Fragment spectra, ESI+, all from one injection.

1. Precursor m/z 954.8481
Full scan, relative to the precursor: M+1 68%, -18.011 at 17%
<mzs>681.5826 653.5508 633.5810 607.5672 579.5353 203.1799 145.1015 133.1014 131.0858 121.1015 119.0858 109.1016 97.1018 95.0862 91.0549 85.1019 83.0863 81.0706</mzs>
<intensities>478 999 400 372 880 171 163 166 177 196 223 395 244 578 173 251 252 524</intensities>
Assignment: triacylglycerol; TG 58:5; C61H108O6; [M+NH4]+. Elutes at 1008 s. Collision energy 25.

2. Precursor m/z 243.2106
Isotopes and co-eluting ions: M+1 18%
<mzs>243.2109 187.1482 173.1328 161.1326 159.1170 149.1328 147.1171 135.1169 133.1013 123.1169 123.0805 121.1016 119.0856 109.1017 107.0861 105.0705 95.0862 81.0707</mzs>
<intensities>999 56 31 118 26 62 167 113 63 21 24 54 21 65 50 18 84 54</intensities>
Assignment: Fragment formulas: 161.1326 C12H17+, 147.1171 C11H15+, 135.1169 C10H15+, 95.0862 C7H11+. Composition C18H27+; not identified further. Confidence 1.00. Elutes at 1008 s. Collision energy 25.

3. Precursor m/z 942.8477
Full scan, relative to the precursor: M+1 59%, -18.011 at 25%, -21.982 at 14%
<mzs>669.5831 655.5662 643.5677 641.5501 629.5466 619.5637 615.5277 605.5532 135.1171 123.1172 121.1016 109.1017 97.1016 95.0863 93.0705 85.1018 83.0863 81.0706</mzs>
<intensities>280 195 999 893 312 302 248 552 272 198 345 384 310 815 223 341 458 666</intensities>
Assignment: Level 3: TG 57:4 | C60H108O6 | [M+NH4]+. Elutes at 1008 s. Collision energy 25.

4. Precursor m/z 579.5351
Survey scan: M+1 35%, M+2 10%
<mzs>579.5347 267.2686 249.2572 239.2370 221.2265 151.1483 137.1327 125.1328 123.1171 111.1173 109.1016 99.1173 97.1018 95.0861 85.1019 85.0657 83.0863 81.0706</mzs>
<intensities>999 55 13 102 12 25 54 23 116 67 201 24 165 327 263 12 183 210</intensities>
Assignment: Composition C37H71O4+; not identified further. Confidence 0.99. Elutes at 1011 s. Collision energy 25.

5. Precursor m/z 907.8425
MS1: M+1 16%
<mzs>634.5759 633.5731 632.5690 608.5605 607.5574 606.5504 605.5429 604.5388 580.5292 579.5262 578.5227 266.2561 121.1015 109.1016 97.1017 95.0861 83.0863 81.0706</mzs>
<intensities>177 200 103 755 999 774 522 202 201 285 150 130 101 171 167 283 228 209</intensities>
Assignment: Composition C56H111N2O6+; not identified further. Another ion of the same compound would help confirm this. Confidence 0.95. Elutes at 1011 s. Collision energy 25.

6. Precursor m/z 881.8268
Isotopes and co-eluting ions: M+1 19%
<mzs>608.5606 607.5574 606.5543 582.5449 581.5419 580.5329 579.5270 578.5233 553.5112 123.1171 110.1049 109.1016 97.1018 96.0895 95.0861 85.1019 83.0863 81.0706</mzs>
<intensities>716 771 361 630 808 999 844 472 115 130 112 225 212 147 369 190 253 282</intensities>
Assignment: Composition C54H109N2O6+; not identified further. Another ion of the same compound would help confirm this. Confidence 0.95. Elutes at 1011 s. Collision energy 25.

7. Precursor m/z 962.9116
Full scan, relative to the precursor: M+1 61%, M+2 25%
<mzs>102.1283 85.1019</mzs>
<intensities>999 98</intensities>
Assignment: Composition C61H120NO6+; not identified further. Confidence 0.99. Elutes at 1013 s. Collision energy 25.

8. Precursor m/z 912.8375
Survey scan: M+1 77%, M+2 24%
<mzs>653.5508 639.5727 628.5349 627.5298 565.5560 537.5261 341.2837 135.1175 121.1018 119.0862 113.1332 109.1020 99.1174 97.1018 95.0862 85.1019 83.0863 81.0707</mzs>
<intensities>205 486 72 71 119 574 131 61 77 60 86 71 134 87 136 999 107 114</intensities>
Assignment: Ion C59H110NO5+, likely [M+NH4]+ of C59H106O5; structure open. Confidence 0.92. Elutes at 1013 s. Collision energy 25.

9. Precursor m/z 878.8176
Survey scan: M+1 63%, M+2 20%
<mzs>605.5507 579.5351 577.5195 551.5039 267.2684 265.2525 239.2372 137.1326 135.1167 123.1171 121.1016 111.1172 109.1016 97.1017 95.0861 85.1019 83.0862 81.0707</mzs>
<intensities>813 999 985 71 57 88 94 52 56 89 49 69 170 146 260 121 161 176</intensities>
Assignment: Level 3: TG 52:1 | C55H104O6 | [M+NH4]+. Elutes at 1014 s. Collision energy 25.

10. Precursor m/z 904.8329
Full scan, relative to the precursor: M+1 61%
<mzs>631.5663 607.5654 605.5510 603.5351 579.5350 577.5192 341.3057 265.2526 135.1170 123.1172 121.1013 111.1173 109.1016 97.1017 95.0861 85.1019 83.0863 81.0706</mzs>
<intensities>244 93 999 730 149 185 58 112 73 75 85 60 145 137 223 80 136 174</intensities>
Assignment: Peaks explained: 95.0861 C7H11+, 81.0706 C6H9+. Lipid: TG 54:2 (C57H106O6, [M+NH4]+). Sum composition; the individual chains are not resolved. Elutes at 1015 s. Collision energy 25.

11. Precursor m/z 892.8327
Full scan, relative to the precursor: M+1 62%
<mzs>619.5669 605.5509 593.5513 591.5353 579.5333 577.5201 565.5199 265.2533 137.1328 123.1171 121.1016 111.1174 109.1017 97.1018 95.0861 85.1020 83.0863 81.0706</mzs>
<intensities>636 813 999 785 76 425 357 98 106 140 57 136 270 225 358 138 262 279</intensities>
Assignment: Fragments: 619.5669 C40H75O4+, 593.5513 C38H73O4+, 577.5201 C37H69O4+, 95.0861 C7H11+. Level 3: TG 53:1 | C56H106O6 | [M+NH4]+. Elutes at 1016 s. Collision energy 25.

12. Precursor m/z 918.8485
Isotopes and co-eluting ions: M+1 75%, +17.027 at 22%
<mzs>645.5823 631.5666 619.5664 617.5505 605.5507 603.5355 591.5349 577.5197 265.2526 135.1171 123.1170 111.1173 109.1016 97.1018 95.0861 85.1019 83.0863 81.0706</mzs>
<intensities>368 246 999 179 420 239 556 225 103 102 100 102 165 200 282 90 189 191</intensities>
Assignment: [M+NH4]+ of TG 55:2, C58H108O6 (rule-based lipid annotation). Elutes at 1016 s. Collision energy 25.

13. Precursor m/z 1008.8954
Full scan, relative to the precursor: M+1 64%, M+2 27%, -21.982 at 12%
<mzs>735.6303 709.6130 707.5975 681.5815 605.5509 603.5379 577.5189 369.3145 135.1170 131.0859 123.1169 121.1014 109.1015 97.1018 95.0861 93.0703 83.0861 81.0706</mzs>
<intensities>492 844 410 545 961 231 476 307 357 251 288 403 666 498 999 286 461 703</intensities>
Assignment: Level 3: TG 62:6 | C65H114O6 | [M+NH4]+. Only the total of carbons and double bonds is known. Elutes at 1016 s. Collision energy 25.

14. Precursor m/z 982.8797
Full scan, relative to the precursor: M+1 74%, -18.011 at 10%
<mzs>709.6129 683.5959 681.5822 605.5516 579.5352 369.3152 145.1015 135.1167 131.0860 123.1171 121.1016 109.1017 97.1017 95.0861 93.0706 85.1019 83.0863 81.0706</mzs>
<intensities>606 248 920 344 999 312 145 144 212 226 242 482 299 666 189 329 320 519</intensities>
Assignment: Lipid: TG 60:5 (C63H112O6, [M+NH4]+). Only the total of carbons and double bonds is known. Elutes at 1018 s. Collision energy 25.

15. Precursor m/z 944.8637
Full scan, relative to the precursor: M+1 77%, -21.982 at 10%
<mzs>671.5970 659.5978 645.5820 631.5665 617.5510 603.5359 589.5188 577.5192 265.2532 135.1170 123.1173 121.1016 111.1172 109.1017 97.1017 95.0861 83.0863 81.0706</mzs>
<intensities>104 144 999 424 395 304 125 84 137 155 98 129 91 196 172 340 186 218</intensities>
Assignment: Fragments: 603.5359 C39H71O4+, 109.1017 C8H13+, 95.0861 C7H11+, 81.0706 C6H9+. Lipid: TG 57:3 (C60H110O6, [M+NH4]+). Sum composition; the individual chains are not resolved. Elutes at 1018 s. Collision energy 25.

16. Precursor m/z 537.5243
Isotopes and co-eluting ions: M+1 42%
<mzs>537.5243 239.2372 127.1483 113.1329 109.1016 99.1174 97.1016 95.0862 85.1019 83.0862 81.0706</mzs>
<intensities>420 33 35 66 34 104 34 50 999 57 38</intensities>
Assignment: Level 4: C35H69O3+. Elutes at 1019 s. Collision energy 25.

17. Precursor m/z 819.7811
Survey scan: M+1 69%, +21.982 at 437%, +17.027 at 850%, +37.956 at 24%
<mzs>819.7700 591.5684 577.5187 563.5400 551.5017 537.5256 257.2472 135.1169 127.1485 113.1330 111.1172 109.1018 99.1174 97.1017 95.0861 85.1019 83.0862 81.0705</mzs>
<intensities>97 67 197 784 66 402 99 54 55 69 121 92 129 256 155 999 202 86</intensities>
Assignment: Ion C53H103O5+, likely [M+H]+ of C53H102O5; structure open. Likely class: Glycerolipids. Confidence 0.99. Elutes at 1021 s. Collision energy 25.

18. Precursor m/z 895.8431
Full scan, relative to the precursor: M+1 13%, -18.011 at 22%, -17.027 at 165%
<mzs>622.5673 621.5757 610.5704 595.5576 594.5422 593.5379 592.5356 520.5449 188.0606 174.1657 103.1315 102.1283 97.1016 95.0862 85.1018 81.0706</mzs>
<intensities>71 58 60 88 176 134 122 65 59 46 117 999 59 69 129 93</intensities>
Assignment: Composition C55H111N2O6+; not identified further. Another ion of the same compound would help confirm this. Confidence 0.98. Elutes at 1021 s. Collision energy 25.

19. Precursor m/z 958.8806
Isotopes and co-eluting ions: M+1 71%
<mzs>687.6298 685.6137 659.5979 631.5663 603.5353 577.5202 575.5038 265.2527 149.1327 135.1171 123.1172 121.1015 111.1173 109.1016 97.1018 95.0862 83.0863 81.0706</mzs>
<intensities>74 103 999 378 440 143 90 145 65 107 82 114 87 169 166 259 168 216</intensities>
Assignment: Assigned ions: 109.1016 C8H13+, 95.0862 C7H11+, 81.0706 C6H9+. [M+NH4]+ of TG 58:3, C61H112O6 (rule-based lipid annotation). Elutes at 1024 s. Collision energy 25.

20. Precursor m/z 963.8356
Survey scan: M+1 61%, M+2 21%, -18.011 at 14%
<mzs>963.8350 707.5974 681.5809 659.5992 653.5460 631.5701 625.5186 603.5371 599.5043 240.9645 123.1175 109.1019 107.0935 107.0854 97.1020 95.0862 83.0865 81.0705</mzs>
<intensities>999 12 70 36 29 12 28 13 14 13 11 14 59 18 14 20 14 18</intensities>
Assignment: Assigned ions: 681.5809 C43H78NaO4+, 625.5186 C39H70NaO4+, 109.1019 C8H13+, 107.0854 C8H11+, 95.0862 C7H11+, 81.0705 C6H9+. Ion C61H112NaO6+, likely [M+Na]+ of C61H112O6; structure open. Confidence 0.94. Elutes at 1024 s. Collision energy 25.

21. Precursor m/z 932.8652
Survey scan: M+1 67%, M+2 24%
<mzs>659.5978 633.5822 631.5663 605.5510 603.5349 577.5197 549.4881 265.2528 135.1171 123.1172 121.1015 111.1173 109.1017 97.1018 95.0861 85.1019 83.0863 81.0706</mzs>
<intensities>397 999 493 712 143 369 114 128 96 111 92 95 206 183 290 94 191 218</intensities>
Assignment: Assigned ions: 95.0861 C7H11+, 81.0706 C6H9+. Level 3: TG 56:2 | C59H110O6 | [M+NH4]+. Sum composition; the individual chains are not resolved. Elutes at 1025 s. Collision energy 25.

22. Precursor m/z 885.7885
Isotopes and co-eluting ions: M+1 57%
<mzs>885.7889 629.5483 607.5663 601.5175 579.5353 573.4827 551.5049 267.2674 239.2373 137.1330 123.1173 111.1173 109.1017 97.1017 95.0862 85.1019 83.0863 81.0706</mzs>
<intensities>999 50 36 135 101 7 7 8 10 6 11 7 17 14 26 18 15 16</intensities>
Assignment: Ion C55H106NaO6+, likely [M+Na]+ of C55H106O6; structure open. Confidence 0.95. Elutes at 1025 s. Collision energy 25.

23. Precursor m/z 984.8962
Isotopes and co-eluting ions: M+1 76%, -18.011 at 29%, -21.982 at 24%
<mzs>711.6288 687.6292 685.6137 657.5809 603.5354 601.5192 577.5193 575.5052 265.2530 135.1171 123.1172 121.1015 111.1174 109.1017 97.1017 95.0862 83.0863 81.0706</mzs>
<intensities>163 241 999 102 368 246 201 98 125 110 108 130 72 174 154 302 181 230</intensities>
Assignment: Level 3: TG 60:4 | C63H114O6 | [M+NH4]+. Sum composition; the individual chains are not resolved. Elutes at 1026 s. Collision energy 25.

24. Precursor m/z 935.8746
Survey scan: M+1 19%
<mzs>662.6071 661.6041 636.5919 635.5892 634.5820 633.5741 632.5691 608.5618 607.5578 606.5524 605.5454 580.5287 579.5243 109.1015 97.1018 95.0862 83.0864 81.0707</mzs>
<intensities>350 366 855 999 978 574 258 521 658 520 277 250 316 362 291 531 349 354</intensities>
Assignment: Tentative composition C58H115N2O6+. Another ion of the same compound would help confirm this. Confidence 0.90. Elutes at 1026 s. Collision energy 25.

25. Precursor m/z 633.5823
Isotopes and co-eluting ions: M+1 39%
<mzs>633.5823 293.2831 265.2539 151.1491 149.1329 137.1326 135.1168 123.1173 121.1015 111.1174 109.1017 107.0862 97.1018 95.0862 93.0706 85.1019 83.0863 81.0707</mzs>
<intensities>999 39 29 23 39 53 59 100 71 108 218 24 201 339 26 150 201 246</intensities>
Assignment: Main product ions: 109.1017 C8H13+, 95.0862 C7H11+, 83.0863 C6H11+, 81.0707 C6H9+. Composition C41H77O4+; not identified further. Confidence 0.94. Elutes at 1026 s. Collision energy 25.

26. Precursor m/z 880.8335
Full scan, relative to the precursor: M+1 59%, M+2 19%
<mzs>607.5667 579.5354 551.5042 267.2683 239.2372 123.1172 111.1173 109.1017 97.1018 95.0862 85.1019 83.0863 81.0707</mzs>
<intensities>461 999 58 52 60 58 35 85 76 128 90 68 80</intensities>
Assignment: Lipid: TG 52:0 (C55H106O6, [M+NH4]+). Sum composition; the individual chains are not resolved. Elutes at 1027 s. Collision energy 25.

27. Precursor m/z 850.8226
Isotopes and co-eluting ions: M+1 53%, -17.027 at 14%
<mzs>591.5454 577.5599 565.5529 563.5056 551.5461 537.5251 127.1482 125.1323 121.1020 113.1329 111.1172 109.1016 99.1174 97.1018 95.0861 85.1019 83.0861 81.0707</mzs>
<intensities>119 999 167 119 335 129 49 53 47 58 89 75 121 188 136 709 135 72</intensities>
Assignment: Assigned ions: 577.5599 C38H73O3+, 85.1019 C6H13+. Ion C54H108NO5+, likely [M+NH4]+ of C54H104O5; structure open. Confidence 0.98. Elutes at 1027 s. Collision energy 25.

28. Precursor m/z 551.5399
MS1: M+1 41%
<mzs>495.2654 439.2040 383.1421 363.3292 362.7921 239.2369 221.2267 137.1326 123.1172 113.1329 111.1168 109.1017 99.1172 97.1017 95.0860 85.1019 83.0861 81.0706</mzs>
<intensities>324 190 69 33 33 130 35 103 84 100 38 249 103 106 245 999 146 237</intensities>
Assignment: Composition C36H71O3+; not identified further. Confidence 0.97. Elutes at 1028 s. Collision energy 25.

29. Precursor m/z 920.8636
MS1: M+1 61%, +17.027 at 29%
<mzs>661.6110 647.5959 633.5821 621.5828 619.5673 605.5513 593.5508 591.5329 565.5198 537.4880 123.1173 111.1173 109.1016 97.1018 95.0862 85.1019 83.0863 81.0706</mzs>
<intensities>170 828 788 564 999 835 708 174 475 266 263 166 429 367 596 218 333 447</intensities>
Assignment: Lipid: TG 55:1 (C58H110O6, [M+NH4]+). Elutes at 1029 s. Collision energy 25.

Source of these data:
Species: Homo sapiens
MS platform: Thermo Q Exactive Orbitrap
Run details: medium: DMEM with 10% fetal bovine serum; method: positive ion mode; extract: methanol-chloroform lipid extraction; genotype: STBD1 knockdown (shSTBD1); material: renal cancer cells; strain: RCC4
Dataset: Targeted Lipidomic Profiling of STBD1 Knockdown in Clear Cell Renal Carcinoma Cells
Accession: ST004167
